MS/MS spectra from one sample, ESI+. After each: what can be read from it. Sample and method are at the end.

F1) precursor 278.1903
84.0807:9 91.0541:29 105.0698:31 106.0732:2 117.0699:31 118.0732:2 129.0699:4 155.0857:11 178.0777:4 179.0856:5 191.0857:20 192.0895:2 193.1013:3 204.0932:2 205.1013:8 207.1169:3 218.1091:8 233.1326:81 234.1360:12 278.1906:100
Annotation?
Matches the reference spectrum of Amitriptyline. Formula C20H23N, ion [M+H]+, structure CN(C)CCC=C1c2ccccc2CCc2ccccc21. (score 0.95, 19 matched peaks). Retention time: 10.3 min.
Peaks: 84.0807 = C5H10N+; 91.0541 = C7H7+ benzyl/tropylium; 105.0698 = C8H9+; 117.0699 = C9H9+; 129.0699 = C10H9+; 155.0857 = C12H11+; 179.0856 = C14H11+ (C6H13N lost); 191.0857 = C15H11+ (C5H13N lost); 193.1013 = C15H13+ (C5H11N lost); 205.1013 = C16H13+ (*C=C1c2ccccc2CCc2ccccc21); 207.1169 = C16H15+ (*C=C1c2ccccc2CCc2ccccc21); 233.1326 = C18H17+ (C2H7N lost); 278.1906 = C20H24N+ precursor

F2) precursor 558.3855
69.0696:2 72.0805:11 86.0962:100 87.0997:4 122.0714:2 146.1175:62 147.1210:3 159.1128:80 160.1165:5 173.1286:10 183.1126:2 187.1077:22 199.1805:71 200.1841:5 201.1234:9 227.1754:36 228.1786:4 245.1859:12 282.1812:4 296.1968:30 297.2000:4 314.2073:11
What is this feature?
C27H52N5O7+; most likely C27H51N5O7 as [M+H]+. No structure assigned. (p = 0.99). Retention time: 10.3 min.
Peaks: 72.0805 = C4H10N+; 86.0962 = C5H12N+; 146.1175 = C7H16NO2+; 159.1128 = C7H15N2O2+; 173.1286 = C8H17N2O2+; 187.1077 = C8H15N2O3+; 199.1805 = C11H23N2O+; 201.1234 = C9H17N2O3+; 227.1754 = C12H23N2O2+; 245.1859 = C12H25N2O3+; 282.1812 = C14H24N3O3+; 296.1968 = C15H26N3O3+; 314.2073 = C15H28N3O4+

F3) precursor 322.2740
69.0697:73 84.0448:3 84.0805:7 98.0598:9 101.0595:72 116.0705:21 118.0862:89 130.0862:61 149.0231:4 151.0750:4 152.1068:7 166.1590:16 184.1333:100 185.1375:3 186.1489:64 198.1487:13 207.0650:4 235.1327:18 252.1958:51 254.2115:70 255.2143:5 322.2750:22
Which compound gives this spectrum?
C20H36NO2+; most likely C20H35NO2 as [M+H]+. No structure assigned. (p = 0.87). Retention time: 10.4 min.
Peaks: 69.0697 = C5H9+; 84.0805 = C5H10N+; 98.0598 = C5H8NO+; 101.0595 = C5H9O2+; 116.0705 = C5H10NO2+; 118.0862 = C5H12NO2+; 130.0862 = C6H12NO2+; 151.0750 = C9H11O2+; 152.1068 = C9H14NO+; 166.1590 = C11H20N+; 184.1333 = C10H18NO2+; 186.1489 = C10H20NO2+; 198.1487 = C11H20NO2+; 252.1958 = C15H26NO2+ (C5H10 lost); 254.2115 = C15H28NO2+ (C5H8 lost); 322.2750 = C20H36NO2+ precursor

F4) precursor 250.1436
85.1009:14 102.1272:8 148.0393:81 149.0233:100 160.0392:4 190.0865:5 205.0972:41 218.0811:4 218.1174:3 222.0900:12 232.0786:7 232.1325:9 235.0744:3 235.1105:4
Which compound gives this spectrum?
Ion formula C14H20NO3+; adduct and structure open. Likely class: Benzene and substituted derivatives. (p = 1.00). Retention time: 10.4 min.
Peaks: 85.1009 = C6H13+; 102.1272 = C6H16N+; 148.0393 = C8H6NO2+; 149.0233 = C8H5O3+; 190.0865 = C11H12NO2+ (C3H8O lost); 232.1325 = C14H18NO2+ (H2O lost)

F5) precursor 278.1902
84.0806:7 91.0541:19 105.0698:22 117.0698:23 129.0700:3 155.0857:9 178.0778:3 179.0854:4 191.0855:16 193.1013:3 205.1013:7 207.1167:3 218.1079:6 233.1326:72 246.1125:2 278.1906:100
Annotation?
Neutral formula C20H23N ([M+H]+); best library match Amitriptyline, SMILES CN(C)CCC=C1c2ccccc2CCc2ccccc21. Retention time: 10.5 min.
Peaks: 84.0806 = C5H10N+; 91.0541 = C7H7+ benzyl/tropylium; 105.0698 = C8H9+; 117.0698 = C9H9+; 129.0700 = C10H9+; 155.0857 = C12H11+; 179.0854 = C14H11+ (C6H13N lost); 191.0855 = C15H11+ (C5H13N lost); 193.1013 = C15H13+ (C5H11N lost); 205.1013 = C16H13+ (*C=C1c2ccccc2CCc2ccccc21); 207.1167 = C16H15+ (*C=C1c2ccccc2CCc2ccccc21); 233.1326 = C18H17+ (C2H7N lost); 278.1906 = C20H24N+ precursor

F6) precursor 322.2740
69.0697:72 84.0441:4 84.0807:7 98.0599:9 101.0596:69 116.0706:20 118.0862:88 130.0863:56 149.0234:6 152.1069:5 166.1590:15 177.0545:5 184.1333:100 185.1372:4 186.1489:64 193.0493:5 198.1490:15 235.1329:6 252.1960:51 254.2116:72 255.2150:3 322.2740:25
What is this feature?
C20H36NO2+; most likely C20H35NO2 as [M+H]+. No structure assigned. (p = 0.87). Retention time: 10.5 min.
Peaks: 69.0697 = C5H9+; 84.0807 = C5H10N+; 98.0599 = C5H8NO+; 101.0596 = C5H9O2+; 116.0706 = C5H10NO2+; 118.0862 = C5H12NO2+; 130.0863 = C6H12NO2+; 152.1069 = C9H14NO+; 166.1590 = C11H20N+; 184.1333 = C10H18NO2+; 186.1489 = C10H20NO2+; 198.1490 = C11H20NO2+; 252.1960 = C15H26NO2+ (C5H10 lost); 254.2116 = C15H28NO2+ (C5H8 lost); 322.2740 = C20H36NO2+ precursor

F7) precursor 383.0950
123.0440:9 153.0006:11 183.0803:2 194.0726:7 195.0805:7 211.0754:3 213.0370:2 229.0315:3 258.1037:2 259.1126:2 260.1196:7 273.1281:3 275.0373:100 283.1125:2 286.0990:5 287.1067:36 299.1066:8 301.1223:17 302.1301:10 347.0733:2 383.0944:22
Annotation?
C21H19O5S+; most likely C21H18O5S as [M+H]+. No structure assigned. Likely class: Benzene and substituted derivatives. (p = 0.96). Retention time: 10.5 min.
Peaks: 123.0440 = C7H7O2+; 153.0006 = C7H5O2S+; 195.0805 = C14H11O+; 275.0373 = C14H11O4S+; 287.1067 = C20H15O2+ (CH4O3S lost); 299.1066 = C21H15O2+ (H4O3S lost); 301.1223 = C21H17O2+ (H2O3S lost); 383.0944 = C21H19O5S+ precursor
Possible structures for C21H18O5S [M+H]+ (probability): CC1=CC(=C(c2ccc(O)c(C)c2)c2ccccc2S(=O)(=O)O)C=CC1=O: 0.20; CC1=CC(=O)C=CC1=C(c1ccc(O)cc1C)c1ccccc1S(=O)(=O)O: 0.12; cresol red, Cc1cc(C2(c3ccc(O)c(C)c3)OS(=O)(=O)c3ccccc32)ccc1O: 0.03; not listed: 0.65

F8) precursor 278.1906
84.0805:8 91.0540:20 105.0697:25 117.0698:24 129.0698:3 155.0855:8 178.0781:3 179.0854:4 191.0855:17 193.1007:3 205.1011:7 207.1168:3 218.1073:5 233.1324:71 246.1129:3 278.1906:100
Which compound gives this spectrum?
Level 2: Amitriptyline | C20H23N | [M+H]+ | CN(C)CCC=C1c2ccccc2CCc2ccccc21. Retention time: 10.5 min.
Peaks: 84.0805 = C5H10N+; 91.0540 = C7H7+ benzyl/tropylium; 105.0697 = C8H9+; 117.0698 = C9H9+; 129.0698 = C10H9+; 155.0855 = C12H11+; 179.0854 = C14H11+ (C6H13N lost); 191.0855 = C15H11+ (C5H13N lost); 193.1007 = C15H13+ (C5H11N lost); 205.1011 = C16H13+ (*C=C1c2ccccc2CCc2ccccc21); 207.1168 = C16H15+ (*C=C1c2ccccc2CCc2ccccc21); 233.1324 = C18H17+ (C2H7N lost); 278.1906 = C20H24N+ precursor

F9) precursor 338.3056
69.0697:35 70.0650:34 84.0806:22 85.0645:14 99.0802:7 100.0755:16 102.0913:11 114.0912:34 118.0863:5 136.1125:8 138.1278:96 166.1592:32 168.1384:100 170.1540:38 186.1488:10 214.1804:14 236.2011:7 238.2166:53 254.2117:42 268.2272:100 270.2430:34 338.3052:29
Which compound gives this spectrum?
Ion formula C21H40NO2+; adduct and structure open. (p = 0.92). Retention time: 10.5 min.
Peaks: 69.0697 = C5H9+; 70.0650 = C4H8N+; 84.0806 = C5H10N+; 85.0645 = C5H9O+; 99.0802 = C6H11O+; 100.0755 = C5H10NO+; 102.0913 = C5H12NO+; 114.0912 = C6H12NO+; 118.0863 = C5H12NO2+; 136.1125 = C9H14N+; 138.1278 = C9H16N+; 166.1592 = C11H20N+; 168.1384 = C10H18NO+; 170.1540 = C10H20NO+; 186.1488 = C10H20NO2+; 214.1804 = C12H24NO2+; 236.2011 = C15H26NO+; 238.2166 = C15H28NO+; 254.2117 = C15H28NO2+ (C6H12 lost); 268.2272 = C16H30NO2+ (C5H10 lost); 270.2430 = C16H32NO2+ (C5H8 lost); 338.3052 = C21H40NO2+ precursor

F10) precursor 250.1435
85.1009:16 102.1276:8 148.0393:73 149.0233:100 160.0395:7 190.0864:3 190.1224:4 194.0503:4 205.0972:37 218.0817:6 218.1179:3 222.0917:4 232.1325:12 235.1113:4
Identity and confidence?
Ion formula C14H20NO3+; adduct and structure open. Likely class: Benzene and substituted derivatives. (p = 1.00). Retention time: 10.6 min.
Peaks: 85.1009 = C6H13+; 102.1276 = C6H16N+; 148.0393 = C8H6NO2+; 149.0233 = C8H5O3+; 190.1224 = C12H16NO+ (C2H4O2 lost); 232.1325 = C14H18NO2+ (H2O lost)

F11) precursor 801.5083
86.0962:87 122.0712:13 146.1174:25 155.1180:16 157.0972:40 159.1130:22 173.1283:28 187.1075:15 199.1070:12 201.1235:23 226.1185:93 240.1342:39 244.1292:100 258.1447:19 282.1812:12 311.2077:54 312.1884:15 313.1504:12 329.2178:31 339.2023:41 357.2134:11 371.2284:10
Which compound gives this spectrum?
Ion formula C37H69N8O11+; adduct and structure open. Likely class: Carboxylic acids and derivatives. (p = 0.94). Retention time: 10.7 min.
Peaks: 86.0962 = C5H12N+; 122.0712 = C6H8N3+; 146.1174 = C7H16NO2+; 155.1180 = C8H15N2O+; 157.0972 = C7H13N2O2+; 159.1130 = C7H15N2O2+; 173.1283 = C8H17N2O2+; 187.1075 = C8H15N2O3+; 199.1070 = C9H15N2O3+; 201.1235 = C9H17N2O3+; 226.1185 = C10H16N3O3+; 240.1342 = C11H18N3O3+; 244.1292 = C10H18N3O4+; 258.1447 = C11H20N3O4+; 282.1812 = C14H24N3O3+; 311.2077 = C15H27N4O3+; 312.1884 = C10H26N5O6+; 313.1504 = C13H21N4O5+; 329.2178 = C15H29N4O4+

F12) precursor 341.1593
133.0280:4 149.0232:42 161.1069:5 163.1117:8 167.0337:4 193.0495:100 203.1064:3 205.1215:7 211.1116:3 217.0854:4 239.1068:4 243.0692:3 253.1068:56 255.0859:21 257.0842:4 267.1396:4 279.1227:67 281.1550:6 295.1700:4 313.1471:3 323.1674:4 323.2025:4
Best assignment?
C17H25O7+; most likely C17H24O7 as [M+H]+. No structure assigned. (p = 0.94). Retention time: 10.7 min.
Peaks: 149.0232 = C8H5O3+; 163.1117 = C11H15O+; 193.0495 = C10H9O4+; 205.1215 = C13H17O2+; 239.1068 = C16H15O2+; 253.1068 = C13H17O5+ (C4H8O2 lost); 255.0859 = C12H15O6+ (C5H10O lost); 279.1227 = C15H19O5+ (C2H6O2 lost)

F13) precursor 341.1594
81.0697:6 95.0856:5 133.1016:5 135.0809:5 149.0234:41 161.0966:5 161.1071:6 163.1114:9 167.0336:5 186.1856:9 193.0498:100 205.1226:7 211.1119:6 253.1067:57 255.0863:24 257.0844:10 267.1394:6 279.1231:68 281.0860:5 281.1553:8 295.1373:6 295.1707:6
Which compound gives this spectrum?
C17H25O7+; most likely C17H24O7 as [M+H]+. No structure assigned. Likely class: Benzene and substituted derivatives. (p = 0.92). Retention time: 10.8 min.
Peaks: 81.0697 = C6H9+; 95.0856 = C7H11+; 133.1016 = C10H13+; 135.0809 = C9H11O+; 149.0234 = C8H5O3+; 161.0966 = C11H13O+; 163.1114 = C11H15O+; 167.0336 = C8H7O4+; 193.0498 = C10H9O4+; 205.1226 = C13H17O2+; 211.1119 = C15H15O+; 253.1067 = C13H17O5+ (C4H8O2 lost); 255.0863 = C12H15O6+ (C5H10O lost); 279.1231 = C15H19O5+ (C2H6O2 lost)

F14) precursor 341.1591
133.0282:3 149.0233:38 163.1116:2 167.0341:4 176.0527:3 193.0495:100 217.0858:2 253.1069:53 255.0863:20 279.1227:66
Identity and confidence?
C17H25O7+; most likely C17H24O7 as [M+H]+. No structure assigned. Likely class: Benzene and substituted derivatives. (p = 0.96). Retention time: 10.9 min.
Peaks: 149.0233 = C8H5O3+; 193.0495 = C10H9O4+; 253.1069 = C13H17O5+ (C4H8O2 lost); 255.0863 = C12H15O6+ (C5H10O lost); 279.1227 = C15H19O5+ (C2H6O2 lost)

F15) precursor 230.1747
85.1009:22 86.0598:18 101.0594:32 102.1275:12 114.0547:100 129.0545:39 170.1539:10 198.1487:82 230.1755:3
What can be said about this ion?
C12H24NO3+; most likely C12H23NO3 as [M+H]+. No structure assigned. (p = 0.99). Retention time: 10.9 min.
Peaks: 85.1009 = C6H13+; 86.0598 = C4H8NO+; 101.0594 = C5H9O2+; 102.1275 = C6H16N+; 114.0547 = C5H8NO2+; 129.0545 = C6H9O3+; 170.1539 = C10H20NO+ (C2H4O2 lost); 198.1487 = C11H20NO2+ (CH4O lost); 230.1755 = C12H24NO3+ precursor

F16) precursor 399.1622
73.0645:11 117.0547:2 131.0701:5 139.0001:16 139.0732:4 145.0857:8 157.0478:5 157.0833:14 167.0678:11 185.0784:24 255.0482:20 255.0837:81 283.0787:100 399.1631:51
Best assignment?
C17H28NaO9+; most likely C17H28O9 as [M+Na]+. No structure assigned. (p = 0.96). Retention time: 11.0 min.
Peaks: 73.0645 = C4H9O+; 131.0701 = C6H11O3+; 139.0001 = C4H4NaO4+; 145.0857 = C7H13O3+; 157.0478 = C5H10NaO4+; 157.0833 = C6H14NaO3+; 167.0678 = C7H12NaO3+; 185.0784 = C7H14NaO4+; 255.0482 = C9H12NaO7+; 255.0837 = C10H16NaO6+; 283.0787 = C11H16NaO7+; 399.1631 = C17H28NaO9+ precursor

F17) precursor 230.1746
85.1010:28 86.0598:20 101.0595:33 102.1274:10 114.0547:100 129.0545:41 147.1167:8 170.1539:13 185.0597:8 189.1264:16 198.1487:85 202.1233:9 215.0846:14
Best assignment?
C12H24NO3+; most likely C12H23NO3 as [M+H]+. No structure assigned. (p = 0.99). Retention time: 11.0 min.
Peaks: 85.1010 = C6H13+; 86.0598 = C4H8NO+; 101.0595 = C5H9O2+; 102.1274 = C6H16N+; 114.0547 = C5H8NO2+; 129.0545 = C6H9O3+; 147.1167 = C11H15+ (CH9NO3 lost); 170.1539 = C10H20NO+ (C2H4O2 lost); 198.1487 = C11H20NO2+ (CH4O lost)

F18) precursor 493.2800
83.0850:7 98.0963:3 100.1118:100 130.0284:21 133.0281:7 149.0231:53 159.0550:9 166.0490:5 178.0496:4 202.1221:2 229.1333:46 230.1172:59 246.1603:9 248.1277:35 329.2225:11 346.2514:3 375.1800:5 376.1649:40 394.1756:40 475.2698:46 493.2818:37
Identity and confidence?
Ion formula C28H37N4O4+; adduct and structure open. Likely class: Benzene and substituted derivatives. (p = 0.96). Retention time: 11.1 min.
Peaks: 83.0850 = C6H11+; 100.1118 = C6H14N+; 133.0281 = C8H5O2+; 149.0231 = C8H5O3+; 159.0550 = C9H7N2O+; 166.0490 = C8H8NO3+; 178.0496 = C9H8NO3+; 229.1333 = C14H17N2O+; 230.1172 = C14H16NO2+; 246.1603 = C14H20N3O+; 248.1277 = C14H18NO3+; 329.2225 = C20H29N2O2+; 375.1800 = C22H23N4O2+; 376.1649 = C22H22N3O3+; 394.1756 = C22H24N3O4+ (C6H13N lost); 475.2698 = C28H35N4O3+ (H2O lost); 493.2818 = C28H37N4O4+ precursor

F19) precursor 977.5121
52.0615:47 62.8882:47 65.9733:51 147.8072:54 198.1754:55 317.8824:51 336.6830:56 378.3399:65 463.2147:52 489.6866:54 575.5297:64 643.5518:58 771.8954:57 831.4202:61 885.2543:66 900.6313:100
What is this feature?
Unknown. Retention time: 11.1 min.

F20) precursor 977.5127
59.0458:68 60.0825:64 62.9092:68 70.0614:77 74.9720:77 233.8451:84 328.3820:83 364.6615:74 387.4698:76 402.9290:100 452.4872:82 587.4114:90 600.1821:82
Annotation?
Unassigned. Retention time: 11.1 min.

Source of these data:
Source given for the study: environmental samples
Acquired on: Q Exactive
Preparation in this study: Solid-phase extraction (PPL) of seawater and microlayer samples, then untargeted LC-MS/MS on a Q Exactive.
This injection: setting: seaspray mesocosm; extract: solid-phase extraction (PPL); material: total organic matter
Study: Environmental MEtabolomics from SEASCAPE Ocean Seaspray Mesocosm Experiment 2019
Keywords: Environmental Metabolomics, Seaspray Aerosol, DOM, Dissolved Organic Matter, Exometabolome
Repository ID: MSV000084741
